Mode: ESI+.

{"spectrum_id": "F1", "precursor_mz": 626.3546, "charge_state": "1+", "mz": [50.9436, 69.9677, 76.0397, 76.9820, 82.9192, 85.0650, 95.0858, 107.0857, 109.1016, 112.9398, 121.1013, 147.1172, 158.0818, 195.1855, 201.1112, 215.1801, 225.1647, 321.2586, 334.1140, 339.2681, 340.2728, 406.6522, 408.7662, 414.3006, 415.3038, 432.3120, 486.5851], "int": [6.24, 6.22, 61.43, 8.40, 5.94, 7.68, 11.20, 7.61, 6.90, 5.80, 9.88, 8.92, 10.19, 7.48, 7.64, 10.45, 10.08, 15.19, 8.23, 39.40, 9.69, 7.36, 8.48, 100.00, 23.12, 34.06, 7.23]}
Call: C32H52NO11+; most likely C32H51NO11 as [M+H]+. No structure assigned. Class: Steroids and steroid derivatives. Estimated probability 0.91. RT 4.0 min.
Ranked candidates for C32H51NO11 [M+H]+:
- Glycochenodeoxycholic acid 3-glucuronide, CC(CCC(=O)NCC(=O)O)C1CCC2C3C(O)CC4CC(OC5OC(C(=O)O)C(O)C(O)C5O)CCC4(C)C3CCC12C (0.18)
- CC(CCC(=O)NCC(=O)O)C1CCC2C3CCC4CC(OC5OC(C(=O)O)C(O)C(O)C5O)CCC4(C)C3CC(O)C12C (in silico) (0.04)
- none of these (0.78)
Fragment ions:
- 432.3120 = C26H42NO4+
- 414.3006 = C26H40NO3+
- 339.2681 = C24H35O+
- 334.1140 = C13H20NO9+
- 321.2586 = C24H33+
- 225.1647 = C17H21+
- 215.1801 = C16H23+
- 158.0818 = C7H12NO3+
- 147.1172 = C11H15+
- 121.1013 = C9H13+
- 109.1016 = C8H13+
- 107.0857 = C8H11+
- 95.0858 = C7H11+
- 85.0650 = C5H9O+
- 76.0397 = C2H6NO2+

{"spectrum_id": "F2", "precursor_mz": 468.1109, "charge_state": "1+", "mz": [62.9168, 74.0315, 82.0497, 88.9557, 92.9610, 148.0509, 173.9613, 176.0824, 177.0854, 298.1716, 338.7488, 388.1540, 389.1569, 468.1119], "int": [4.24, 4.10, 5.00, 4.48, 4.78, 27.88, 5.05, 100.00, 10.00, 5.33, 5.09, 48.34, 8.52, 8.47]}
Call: C19H23ClN5O5S+; most likely C19H22ClN5O5S as [M+H]+. No structure assigned. Class: Diazinanes. Estimated probability 0.95. RT 2.5 min.
Ranked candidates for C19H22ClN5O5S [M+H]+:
- O=c1n(CCCN2CCN(c3ccc(OS(=O)(=O)O)c(Cl)c3)CC2)nc2ccccn12 (in silico) (0.14)
- O=c1n(CCCN2CCN(c3ccc(Cl)c(OS(=O)(=O)O)c3)CC2)nc2ccccn12 (in silico) (0.08)
- none of these (0.78)
Fragment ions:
- 468.1119 = precursor
- 388.1540 = C19H23ClN5O2+ (loss of SO3)
- 176.0824 = C9H10N3O+
- 173.9613 = C3N3O4S+
- 148.0509 = C7H6N3O+

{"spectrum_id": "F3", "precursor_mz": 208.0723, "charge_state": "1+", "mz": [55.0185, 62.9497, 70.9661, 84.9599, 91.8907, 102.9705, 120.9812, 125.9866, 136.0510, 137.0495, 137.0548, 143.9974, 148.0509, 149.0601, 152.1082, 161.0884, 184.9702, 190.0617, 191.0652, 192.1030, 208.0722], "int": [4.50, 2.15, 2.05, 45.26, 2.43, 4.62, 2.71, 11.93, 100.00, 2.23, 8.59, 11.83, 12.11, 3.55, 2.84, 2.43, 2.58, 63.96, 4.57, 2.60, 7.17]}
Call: C9H10N3O3+; most likely C9H9N3O3 as [M+H]+. No structure assigned. Estimated probability 0.99. RT 1.5 min.
Ranked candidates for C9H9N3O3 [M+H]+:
- triazolopropionic acid, O=C(O)CCn1nc2ccccn2c1=O (0.45)
- none of these (0.55)
Fragment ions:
- 208.0722 = precursor
- 190.0617 = C9H8N3O2+ (loss of H2O)
- 148.0509 = C7H6N3O+ (loss of C2H4O2)
- 136.0510 = C6H6N3O+ (loss of C3H4O2)
- 55.0185 = C3H3O+

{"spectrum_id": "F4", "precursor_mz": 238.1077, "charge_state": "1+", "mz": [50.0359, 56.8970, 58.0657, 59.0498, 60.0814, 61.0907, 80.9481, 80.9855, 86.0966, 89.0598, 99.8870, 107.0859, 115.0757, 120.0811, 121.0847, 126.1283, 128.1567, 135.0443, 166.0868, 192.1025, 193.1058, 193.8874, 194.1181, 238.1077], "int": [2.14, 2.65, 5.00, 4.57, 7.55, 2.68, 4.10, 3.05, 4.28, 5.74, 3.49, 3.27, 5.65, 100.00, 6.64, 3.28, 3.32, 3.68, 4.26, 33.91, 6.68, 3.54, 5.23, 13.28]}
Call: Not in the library, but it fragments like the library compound (C=CC(=O)NC(Cc1ccccc1)C(=O)O) offset by +18.0106 = +H2O. That gives C12H16NO4+. Treat the relationship as a lead only. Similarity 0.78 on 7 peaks. RT 2.8 min.
Fragment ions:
- 238.1077 = precursor
- 192.1025 = C11H14NO2+ (loss of CH2O2)
- 166.0868 = C9H12NO2+ (loss of C3H4O2)
- 120.0811 = C8H10N+
- 86.0966 = C5H12N+
- 59.0498 = C3H7O+
- 58.0657 = C3H8N+

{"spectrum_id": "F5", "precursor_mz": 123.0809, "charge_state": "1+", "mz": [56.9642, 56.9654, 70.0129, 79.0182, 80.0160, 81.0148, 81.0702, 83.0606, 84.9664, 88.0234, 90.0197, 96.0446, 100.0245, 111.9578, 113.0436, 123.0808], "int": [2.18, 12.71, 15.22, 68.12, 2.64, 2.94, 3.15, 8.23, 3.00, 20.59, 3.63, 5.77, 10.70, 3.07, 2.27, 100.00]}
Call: C8H11O+; most likely C8H10O as [M+H]+. No structure assigned. Estimated probability 0.95. RT 3.4 min.
Fragment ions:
- 123.0808 = precursor
- 81.0702 = C6H9+ (loss of C2H2O)
- 79.0182 = C5H3O+ (loss of C3H8)

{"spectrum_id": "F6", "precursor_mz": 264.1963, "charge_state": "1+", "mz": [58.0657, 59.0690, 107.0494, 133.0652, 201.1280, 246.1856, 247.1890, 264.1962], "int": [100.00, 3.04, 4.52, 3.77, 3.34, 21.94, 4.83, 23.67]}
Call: Putatively Desvenlafaxine (C16H25NO2, [M+H]+): CN(C)CC(c1ccc(O)cc1)C1(O)CCCCC1. Compound class: Organic oxygen compounds > Organooxygen compounds. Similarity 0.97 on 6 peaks. RT 2.5 min.
Fragment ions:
- 264.1962 = precursor
- 246.1856 = C16H24NO+ (loss of H2O)
- 201.1280 = C14H17O+ (loss of C2H9NO)
- 133.0652 = C9H9O+
- 107.0494 = C7H7O+
- 58.0657 = C3H8N+ dimethyliminium

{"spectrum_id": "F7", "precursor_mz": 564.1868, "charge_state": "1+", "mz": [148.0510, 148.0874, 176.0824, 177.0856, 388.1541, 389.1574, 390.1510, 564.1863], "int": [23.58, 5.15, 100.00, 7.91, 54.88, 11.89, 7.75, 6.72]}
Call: C25H31ClN5O8+; most likely C25H30ClN5O8 as [M+H]+. No structure assigned. Estimated probability 0.98. RT 2.2 min.
Ranked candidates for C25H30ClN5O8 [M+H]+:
- O=C(O)C1OC(Oc2ccc(N3CCN(CCCn4nc5ccccn5c4=O)CC3)cc2Cl)C(O)C(O)C1O (in silico) (0.21)
- none of these (0.79)
Fragment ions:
- 564.1863 = precursor
- 388.1541 = C19H23ClN5O2+
- 176.0824 = C9H10N3O+
- 148.0874 = C8H10N3+
- 148.0510 = C7H6N3O+

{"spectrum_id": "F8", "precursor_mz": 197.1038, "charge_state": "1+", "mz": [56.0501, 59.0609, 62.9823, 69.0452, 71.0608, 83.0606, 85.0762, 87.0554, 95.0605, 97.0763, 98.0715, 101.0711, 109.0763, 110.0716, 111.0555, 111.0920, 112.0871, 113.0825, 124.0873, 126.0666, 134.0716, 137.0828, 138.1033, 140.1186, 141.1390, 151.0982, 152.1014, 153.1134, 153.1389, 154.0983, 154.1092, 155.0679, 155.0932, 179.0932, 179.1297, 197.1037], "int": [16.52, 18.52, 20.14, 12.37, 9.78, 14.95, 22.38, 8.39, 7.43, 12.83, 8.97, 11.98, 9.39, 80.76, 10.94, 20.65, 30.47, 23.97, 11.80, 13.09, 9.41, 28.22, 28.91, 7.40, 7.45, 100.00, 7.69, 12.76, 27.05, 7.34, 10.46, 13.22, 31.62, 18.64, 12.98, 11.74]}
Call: C8H13N4O2+; most likely C8H12N4O2 as [M+H]+. No structure assigned. Estimated probability 0.81. RT 8.1 min.
Ranked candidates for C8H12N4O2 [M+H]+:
- 2-acetamido-3-(1H-imidazol-5-yl)propanamide, CC(=O)NC(Cc1cnc[nH]1)C(N)=O (0.09)
- N-acetyl-2-amino-3-(1H-imidazol-5-yl)propanamide, CC(=O)NC(=O)C(N)Cc1cnc[nH]1 (0.06)
- CC(=N)NC(Cc1cnc[nH]1)C(=O)O (in silico) (0.03)
- none of these (0.82)
Fragment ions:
- 197.1037 = precursor
- 179.0932 = C8H11N4O+ (loss of H2O)
- 155.0932 = C6H11N4O+ (loss of C2H2O)
- 154.0983 = C7H12N3O+ (loss of HNCO)
- 153.1134 = C7H13N4+ (loss of CO2)
- 151.0982 = C7H11N4+ (loss of CH2O2)
- 138.1033 = C7H12N3+ (loss of CHNO2)
- 137.0828 = C6H9N4+ (loss of C2H4O2)
- 134.0716 = C7H8N3+ (loss of CH5NO2)
- 126.0666 = C5H8N3O+ (loss of C3H5NO)
- 124.0873 = C6H10N3+ (loss of C2H3NO2)
- 113.0825 = C4H9N4+ (loss of C4H4O2)
- 112.0871 = C5H10N3+ (loss of C3H3NO2)
- 111.0920 = C6H11N2+ (loss of C2H2N2O2)
- 111.0555 = C5H7N2O+ (loss of C3H6N2O)
- 110.0716 = C5H8N3+ (loss of C3H5NO2)
- 109.0763 = C6H9N2+ (loss of C2H4N2O2)
- 101.0711 = C4H9N2O+ (loss of C4H4N2O)
- 98.0715 = C4H8N3+ (loss of C4H5NO2)
- 97.0763 = C5H9N2+
- 95.0605 = C5H7N2+
- 87.0554 = C3H7N2O+
- 85.0762 = C4H9N2+
- 83.0606 = C4H7N2+
- 71.0608 = C3H7N2+
- 69.0452 = C3H5N2+
- 59.0609 = C2H7N2+
- 56.0501 = C3H6N+

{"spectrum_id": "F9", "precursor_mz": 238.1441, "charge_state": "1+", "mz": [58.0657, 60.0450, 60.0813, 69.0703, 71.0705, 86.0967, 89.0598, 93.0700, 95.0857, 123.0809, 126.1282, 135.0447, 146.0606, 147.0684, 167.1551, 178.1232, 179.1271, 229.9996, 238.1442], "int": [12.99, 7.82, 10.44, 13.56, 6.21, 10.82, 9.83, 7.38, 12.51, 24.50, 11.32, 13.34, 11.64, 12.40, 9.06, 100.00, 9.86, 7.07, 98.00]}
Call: Composition C13H20NO3+; not identified further. Estimated probability 0.97. RT 4.1 min.
Fragment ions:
- 238.1442 = precursor
- 178.1232 = C11H16NO+ (loss of C2H4O2)
- 147.0684 = C9H9NO+•
- 135.0447 = C8H7O2+
- 126.1282 = C8H16N+
- 123.0809 = C8H11O+
- 95.0857 = C7H11+
- 93.0700 = C7H9+
- 86.0967 = C5H12N+
- 69.0703 = C5H9+
- 60.0813 = C3H10N+
- 60.0450 = C2H6NO+
- 58.0657 = C3H8N+

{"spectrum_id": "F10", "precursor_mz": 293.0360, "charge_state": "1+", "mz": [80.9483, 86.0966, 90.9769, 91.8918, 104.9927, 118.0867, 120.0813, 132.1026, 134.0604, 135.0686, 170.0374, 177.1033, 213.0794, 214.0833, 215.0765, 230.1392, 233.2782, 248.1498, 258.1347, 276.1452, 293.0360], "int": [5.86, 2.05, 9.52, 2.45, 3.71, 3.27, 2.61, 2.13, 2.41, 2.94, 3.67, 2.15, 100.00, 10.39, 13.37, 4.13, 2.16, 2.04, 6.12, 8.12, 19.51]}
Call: C10H14ClN2O4S+; most likely C10H13ClN2O4S as [M+H]+. No structure assigned. Class: Diazinanes. Estimated probability 0.94. RT 0.6 min.
Ranked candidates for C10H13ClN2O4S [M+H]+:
- O=S(=O)(O)Oc1cc(N2CCNCC2)ccc1Cl (in silico) (0.09)
- O=S(=O)(O)Oc1ccc(N2CCNCC2)cc1Cl (in silico) (0.09)
- none of these (0.82)
Fragment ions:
- 293.0360 = precursor
- 213.0794 = C10H14ClN2O+ (loss of SO3)

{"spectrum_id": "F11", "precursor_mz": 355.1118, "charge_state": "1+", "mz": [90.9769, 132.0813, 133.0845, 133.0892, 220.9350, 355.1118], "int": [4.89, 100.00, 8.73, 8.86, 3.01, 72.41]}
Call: Composition C19H19N2O3S+; not identified further. Class: Phenol ethers. Estimated probability 1.00. RT 3.4 min.
Ranked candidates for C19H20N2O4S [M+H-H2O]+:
- Hydroxypioglitazone, CC(O)c1ccc(CCOc2ccc(CC3SC(=O)NC3=O)cc2)nc1 (0.30)
- none of these (0.70)
Fragment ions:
- 355.1118 = precursor
- 132.0813 = C9H10N+

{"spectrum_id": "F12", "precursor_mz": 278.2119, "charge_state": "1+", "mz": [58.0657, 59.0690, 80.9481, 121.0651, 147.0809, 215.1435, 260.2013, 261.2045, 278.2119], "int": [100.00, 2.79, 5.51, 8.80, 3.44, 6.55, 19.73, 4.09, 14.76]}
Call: Neutral formula C17H27NO2 ([M+H]+); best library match Venlafaxine, SMILES COc1ccc(C(CN(C)C)C2(O)CCCCC2)cc1. The spectrum does not separate it from Zenidolol (Cc1ccc(OCC(O)C(C)NC(C)C)c2c1CCC2). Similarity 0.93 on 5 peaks. RT 3.1 min.
Fragment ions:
- 278.2119 = precursor
- 260.2013 = C17H26NO+ (loss of H2O)
- 215.1435 = C15H19O+ (loss of C2H9NO)
- 147.0809 = C10H11O+
- 121.0651 = C8H9O+
- 58.0657 = C3H8N+

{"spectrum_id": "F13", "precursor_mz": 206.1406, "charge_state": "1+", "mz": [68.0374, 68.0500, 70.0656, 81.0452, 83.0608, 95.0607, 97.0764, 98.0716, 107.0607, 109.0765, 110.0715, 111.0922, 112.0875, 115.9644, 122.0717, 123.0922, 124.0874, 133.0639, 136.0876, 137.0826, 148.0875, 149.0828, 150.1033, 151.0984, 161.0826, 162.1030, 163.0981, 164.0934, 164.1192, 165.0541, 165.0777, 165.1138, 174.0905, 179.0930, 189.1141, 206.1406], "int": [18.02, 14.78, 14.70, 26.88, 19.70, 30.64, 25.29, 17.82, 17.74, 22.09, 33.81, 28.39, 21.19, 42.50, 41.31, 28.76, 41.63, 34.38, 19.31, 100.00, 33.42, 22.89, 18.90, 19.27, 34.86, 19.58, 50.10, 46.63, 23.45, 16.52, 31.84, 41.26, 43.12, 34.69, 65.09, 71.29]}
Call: Tentative composition C10H16N5+. Estimated probability 0.68. RT 8.1 min.
Fragment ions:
- 206.1406 = precursor
- 189.1141 = C10H13N4+ (loss of NH3)
- 174.0905 = C9H10N4+•
- 165.1138 = C8H13N4+ (loss of C2H3N)
- 164.1192 = C9H14N3+ (loss of CH2N2)
- 164.0934 = C7H10N5+ (loss of C3H6)
- 163.0981 = C8H11N4+ (loss of C2H5N)
- 162.1030 = C9H12N3+ (loss of CH4N2)
- 161.0826 = C8H9N4+ (loss of C2H7N)
- 151.0984 = C7H11N4+ (loss of C3H5N)
- 150.1033 = C8H12N3+ (loss of C2H4N2)
- 149.0828 = C7H9N4+ (loss of C3H7N)
- 148.0875 = C8H10N3+ (loss of C2H6N2)
- 137.0826 = C6H9N4+ (loss of C4H7N)
- 136.0876 = C7H10N3+ (loss of C3H6N2)
- 133.0639 = C7H7N3+•
- 124.0874 = C6H10N3+ (loss of C4H6N2)
- 123.0922 = C7H11N2+ (loss of C3H5N3)
- 122.0717 = C6H8N3+ (loss of C4H8N2)
- 112.0875 = C5H10N3+ (loss of C5H6N2)
- 111.0922 = C6H11N2+ (loss of C4H5N3)
- 110.0715 = C5H8N3+ (loss of C5H8N2)
- 109.0765 = C6H9N2+ (loss of C4H7N3)
- 107.0607 = C6H7N2+ (loss of C4H9N3)
- 98.0716 = C4H8N3+
- 97.0764 = C5H9N2+
- 95.0607 = C5H7N2+
- 83.0608 = C4H7N2+
- 81.0452 = C4H5N2+
- 70.0656 = C4H8N+
- 68.0500 = C4H6N+

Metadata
Organism or sample type: Homo sapiens
Acquired on: Q Exactive
Material: serum
Data set: U19 T1000 Serum Untargeted Metabolomics
